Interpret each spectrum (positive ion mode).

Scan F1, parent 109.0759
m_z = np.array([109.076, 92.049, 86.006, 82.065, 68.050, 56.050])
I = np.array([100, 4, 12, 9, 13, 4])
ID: Ion formula C6H9N2+; adduct and structure open. Retention 16.8 min.
Peak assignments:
  109.076 C6H9N2+ precursor
  92.049 C6H6N+ loss of NH3
  82.065 C5H8N+ loss of HCN
  68.050 C4H6N+ loss of C2H3N
  56.050 C3H6N+ loss of C3H3N

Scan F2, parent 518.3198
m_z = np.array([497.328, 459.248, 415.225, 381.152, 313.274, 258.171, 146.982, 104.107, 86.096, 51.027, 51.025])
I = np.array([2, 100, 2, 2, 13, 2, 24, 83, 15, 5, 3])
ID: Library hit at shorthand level: LPC 16:0 | C24H50NO7P | [M+Na]+. Branching and the place of the chain on the backbone are not determined. Compound class: lysophosphatidylcholine. Retention 18.0 min.
Peak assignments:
  459.248 C21H41NaO7P+ loss of C3H9N
  313.274 C19H37O3+
  146.982 C2H5NaO4P+
  104.107 C5H14NO+
  86.096 C5H12N+

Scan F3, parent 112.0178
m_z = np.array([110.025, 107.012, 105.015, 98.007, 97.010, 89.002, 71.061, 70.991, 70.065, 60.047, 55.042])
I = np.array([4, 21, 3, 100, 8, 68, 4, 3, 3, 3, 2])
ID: Unassigned. Retention 17.7 min.

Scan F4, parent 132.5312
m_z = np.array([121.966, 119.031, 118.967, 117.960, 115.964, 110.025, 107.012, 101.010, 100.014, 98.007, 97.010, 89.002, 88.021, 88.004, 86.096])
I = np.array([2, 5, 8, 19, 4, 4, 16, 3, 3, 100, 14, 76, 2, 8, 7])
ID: No annotation. Retention 17.4 min.

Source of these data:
Source: Homo sapiens
Method: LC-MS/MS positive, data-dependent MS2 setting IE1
Material: cord serum
Data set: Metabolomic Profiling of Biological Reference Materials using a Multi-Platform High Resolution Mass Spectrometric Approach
Tags: Metabolomics, Biofluid
